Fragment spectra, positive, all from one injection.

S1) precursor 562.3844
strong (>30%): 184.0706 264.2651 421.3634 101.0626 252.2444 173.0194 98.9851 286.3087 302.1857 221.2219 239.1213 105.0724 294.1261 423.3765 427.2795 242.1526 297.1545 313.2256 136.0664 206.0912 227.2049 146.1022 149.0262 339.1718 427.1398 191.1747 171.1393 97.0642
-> Precursor ion composition C29H57NO7P+; no structure assigned. Eluted at 485 s.
Fragment ions: 97.0642 C6H9O+; 173.0194 C3H10O6P+; 242.1526 C16H20NO+; 286.3087 C18H40NO+; 302.1857 C15H29NO3P+; 421.3634 C27H49O3+; 427.2795 C20H44O7P+

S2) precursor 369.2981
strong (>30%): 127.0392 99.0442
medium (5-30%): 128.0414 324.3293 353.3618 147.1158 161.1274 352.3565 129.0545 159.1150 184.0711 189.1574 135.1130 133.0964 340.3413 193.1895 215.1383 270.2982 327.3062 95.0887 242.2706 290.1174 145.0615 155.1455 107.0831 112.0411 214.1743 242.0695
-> Ion formula C22H41O4+; adduct and structure open. (p = 0.95). Eluted at 550 s.
Fragment ions: 99.0442 C5H7O2+; 127.0392 C6H7O3+; 129.0545 C6H9O3+; 147.1158 C11H15+

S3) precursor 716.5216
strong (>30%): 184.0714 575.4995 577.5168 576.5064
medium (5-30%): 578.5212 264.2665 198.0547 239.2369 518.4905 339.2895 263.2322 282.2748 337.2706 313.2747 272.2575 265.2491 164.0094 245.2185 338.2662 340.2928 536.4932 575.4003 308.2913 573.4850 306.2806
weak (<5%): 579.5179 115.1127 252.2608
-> Ion formula C39H75NO8P+; adduct and structure open. Class: Glycerophospholipids. (p = 0.99). Eluted at 593 s.
Fragment ions: 164.0094 C4H7NO4P+; 184.0714 C5H15NO4P+; 198.0547 C12H8NO2+; 239.2369 C16H31O+; 264.2665 C18H34N+; 272.2575 C16H34NO2+; 337.2706 C21H37O3+; 338.2662 C20H36NO3+; 339.2895 C21H39O3+; 518.4905 C34H64NO2+; 573.4850 C37H65O4+; 575.4995 C37H67O4+; 576.5064 C33H71NO4P+; 577.5168 C37H69O4+

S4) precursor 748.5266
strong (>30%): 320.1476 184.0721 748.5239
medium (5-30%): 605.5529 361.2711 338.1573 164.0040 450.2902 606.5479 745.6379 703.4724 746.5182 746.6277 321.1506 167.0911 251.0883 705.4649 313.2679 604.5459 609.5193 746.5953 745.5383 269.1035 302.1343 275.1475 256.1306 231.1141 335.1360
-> Level 4: C43H75NO7P+. Eluted at 638 s.
Fragment ions: 184.0721 C5H15NO4P+; 231.1141 C11H20O3P+; 302.1343 C10H25NO7P+; 361.2711 C23H37O3+; 450.2902 C26H43O4P+•; 604.5459 C42H70NO+; 605.5529 C42H71NO+•; 609.5193 C41H69O3+; 748.5239 C43H75NO7P+ (precursor)

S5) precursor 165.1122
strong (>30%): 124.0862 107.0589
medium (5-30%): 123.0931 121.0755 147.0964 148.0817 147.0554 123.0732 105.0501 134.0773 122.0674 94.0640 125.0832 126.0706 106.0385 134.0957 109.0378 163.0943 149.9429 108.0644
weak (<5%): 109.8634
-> Ion formula C8H13N4+; adduct and structure open. (p = 0.95). Eluted at 792 s.
Fragment ions: 94.0640 C6H8N+ (C2H5N3 lost); 106.0385 C5H4N3+ (C3H9N lost); 107.0589 C6H7N2+ (C2H6N2 lost); 121.0755 C7H9N2+ (CH4N2 lost); 124.0862 C6H10N3+ (C2H3N lost)

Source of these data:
Species: Homo sapiens
Mass spectrometer: maXis
This injection: treatment: culture in medium at set pH; dose: pH 7.5; clinical group: cystic fibrosis; material: cystic fibrosis sputum
Data set: WinCF pH Experiment Dec 2015
